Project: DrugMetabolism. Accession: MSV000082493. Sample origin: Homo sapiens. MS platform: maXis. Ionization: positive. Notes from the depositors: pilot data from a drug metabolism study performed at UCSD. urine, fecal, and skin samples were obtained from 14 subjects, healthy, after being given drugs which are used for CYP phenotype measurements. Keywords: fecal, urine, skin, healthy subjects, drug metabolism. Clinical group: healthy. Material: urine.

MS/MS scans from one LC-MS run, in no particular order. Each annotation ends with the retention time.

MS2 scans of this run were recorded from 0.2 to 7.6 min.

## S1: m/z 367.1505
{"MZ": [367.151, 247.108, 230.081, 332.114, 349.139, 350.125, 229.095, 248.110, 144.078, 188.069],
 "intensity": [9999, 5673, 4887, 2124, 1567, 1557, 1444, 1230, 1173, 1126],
 "ann": ["C17H23N2O7+ precursor", "C13H15N2O3+", "C13H12NO3+", "C17H18NO6+ loss of H2O + NH3", "C17H21N2O6+ loss of H2O", "C17H20NO7+ loss of NH3", "C13H13N2O2+", "", "", ""]}
## S2: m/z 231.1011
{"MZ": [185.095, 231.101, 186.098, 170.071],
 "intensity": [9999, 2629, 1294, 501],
 "ann": ["C13H13O+ loss of CH2O2", "C14H15O3+ precursor", "", ""]}
## S3: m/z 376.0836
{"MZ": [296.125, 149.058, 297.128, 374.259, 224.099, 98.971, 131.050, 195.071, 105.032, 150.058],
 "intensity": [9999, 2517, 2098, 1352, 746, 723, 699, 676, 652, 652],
 "ann": ["C16H19NNaO3+ loss of SO3", "", "", "", "", "", "C9H7O+", "", "", "C5H12NO2S+"]}
## S4: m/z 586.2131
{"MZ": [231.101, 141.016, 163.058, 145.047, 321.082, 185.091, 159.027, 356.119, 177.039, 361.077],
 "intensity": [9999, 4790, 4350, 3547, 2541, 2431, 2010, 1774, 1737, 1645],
 "ann": ["C14H15O3+", "C6H5O4+", "C6H11O5+", "C6H9O4+", "C12H17O10+", "", "C6H7O5+", "C12H22NO11+", "C6H9O6+", "C14H17O11+"]}
## S5: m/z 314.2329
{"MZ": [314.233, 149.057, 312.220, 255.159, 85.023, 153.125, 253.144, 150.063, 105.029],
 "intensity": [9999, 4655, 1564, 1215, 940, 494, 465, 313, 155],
 "ann": ["C17H32NO4+ precursor", "C9H9O2+", "", "C14H23O4+ loss of C3H9N", "", "C10H17O+", "", "", ""]}
## S6: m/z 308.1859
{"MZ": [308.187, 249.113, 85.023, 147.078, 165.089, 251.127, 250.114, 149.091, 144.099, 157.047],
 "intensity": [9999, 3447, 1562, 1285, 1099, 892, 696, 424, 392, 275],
 "ann": ["C17H26NO4+ precursor", "C14H17O4+ loss of C3H9N", "", "", "C10H13O2+", "C14H19O4+ loss of C3H7N", "", "", "", "C7H9O4+"]}
## S7: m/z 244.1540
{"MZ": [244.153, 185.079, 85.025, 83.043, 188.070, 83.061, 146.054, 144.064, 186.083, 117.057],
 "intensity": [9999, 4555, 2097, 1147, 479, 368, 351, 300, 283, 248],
 "ann": ["C12H22NO4+ precursor", "C9H13O4+ loss of C3H9N", "", "", "", "", "", "C6H10NO3+", "", ""]}
## S8: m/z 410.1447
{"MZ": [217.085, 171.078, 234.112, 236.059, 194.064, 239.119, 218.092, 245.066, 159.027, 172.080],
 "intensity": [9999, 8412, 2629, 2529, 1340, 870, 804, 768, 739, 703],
 "ann": ["C13H13O3+", "C12H11O+", "C13H16NO3+", "", "C6H12NO6+", "", "", "C10H13O7+", "C6H7O5+", ""]}
## S9: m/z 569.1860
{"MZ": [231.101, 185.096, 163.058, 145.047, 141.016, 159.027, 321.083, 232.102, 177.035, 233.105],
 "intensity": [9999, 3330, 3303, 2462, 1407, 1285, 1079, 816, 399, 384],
 "ann": ["C14H15O3+", "C13H13O+", "C6H11O5+", "", "", "C6H7O5+", "C12H17O10+", "", "", ""]}
## S10: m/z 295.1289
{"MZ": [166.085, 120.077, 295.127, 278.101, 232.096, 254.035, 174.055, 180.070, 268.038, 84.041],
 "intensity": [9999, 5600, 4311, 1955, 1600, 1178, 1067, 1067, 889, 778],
 "ann": ["C9H12NO2+", "", "C14H19N2O5+ precursor", "C14H16NO5+ loss of NH3", "C13H14NO3+ loss of CH5NO2", "", "", "", "", ""]}
## S11: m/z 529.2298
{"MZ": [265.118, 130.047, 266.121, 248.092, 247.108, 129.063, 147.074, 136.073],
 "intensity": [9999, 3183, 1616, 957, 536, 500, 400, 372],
 "ann": ["C13H17N2O4+", "", "", "C13H14NO4+", "C13H15N2O3+", "", "", ""]}
## S12: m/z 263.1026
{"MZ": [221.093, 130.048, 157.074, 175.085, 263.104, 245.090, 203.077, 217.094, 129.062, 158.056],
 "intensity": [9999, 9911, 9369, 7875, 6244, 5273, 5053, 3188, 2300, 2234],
 "ann": ["C11H13N2O3+ loss of C2H2O", "C5H8NO3+", "C10H9N2+", "C10H11N2O+ loss of C3H4O3", "C13H15N2O4+ precursor", "C13H13N2O3+ loss of H2O", "", "C12H13N2O2+ loss of CH2O2", "", ""]}
## S13: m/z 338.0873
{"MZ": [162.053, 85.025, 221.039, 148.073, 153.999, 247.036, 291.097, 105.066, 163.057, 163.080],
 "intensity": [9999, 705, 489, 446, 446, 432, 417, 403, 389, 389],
 "ann": ["C9H8NO2+", "", "", "", "C2H4NO7+", "", "", "", "", ""]}
## S14: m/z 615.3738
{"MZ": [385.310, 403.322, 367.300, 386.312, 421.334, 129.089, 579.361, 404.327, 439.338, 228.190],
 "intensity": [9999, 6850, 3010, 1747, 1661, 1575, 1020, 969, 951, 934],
 "ann": ["C26H41O2+", "C26H43O3+", "", "", "C26H45O4+", "", "", "", "C26H47O5+", ""]}

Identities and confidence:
S1 (367.1505): Tentative: Tryptophan 2-C-mannoside (C17H22N2O7, [M+H]+), NC(Cc1c(C2OC(CO)C(O)C(O)C2O)[nH]c2ccccc12)C(=O)O, or a close isomer. RT 37 s.
S2 (231.1011): C14H15O3+; most likely C14H14O3 as [M+H]+. No structure assigned. RT 191 s.
S3 (376.0836): C16H19NNaO6S+; most likely C16H19NO6S as [M+Na]+. No structure assigned. This ion alone may not settle the call. RT 185 s.
S4 (586.2131): C26H36NO14+; most likely C26H32O14 as [M+NH4]+. No structure assigned. RT 186 s.
S5 (314.2329): Ion formula C17H32NO4+; adduct and structure open. Likely class: Fatty Acyls. RT 196 s.
S6 (308.1859): Ion formula C17H26NO4+; adduct and structure open. RT 181 s.
S7 (244.1540): Ion formula C12H22NO4+; adduct and structure open. Likely class: Fatty Acyls. RT 120 s.
S8 (410.1447): Ion formula C19H24NO9+; adduct and structure open. RT 167 s.
S9 (569.1860): C26H33O14+; most likely C26H32O14 as [M+H]+. No structure assigned. RT 186 s.
S10 (295.1289): Level 3: C14H18N2O5 | [M+H]+ | Glutamylphenylalanine or isomer | NC(CCC(=O)NC(Cc1ccccc1)C(=O)O)C(=O)O. RT 124 s.
S11 (529.2298): Ion formula C26H33N4O8+; adduct and structure open. Likely class: Carboxylic acids and derivatives. RT 132 s.
S12 (263.1026): Ion formula probably C13H15N2O4+. RT 136 s.
S13 (338.0873): C15H16NO8+; most likely C15H15NO8 as [M+H]+. No structure assigned. RT 136 s.
Structure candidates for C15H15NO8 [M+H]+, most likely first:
- 0.10 O=C(O)C1OC(Oc2cnc3c(O)cccc3c2)C(O)C(O)C1O
- 0.90 other
S14 (615.3738): C32H55O11+; most likely C32H54O11 as [M+H]+. No structure assigned. Likely class: Steroids and steroid derivatives. RT 202 s.
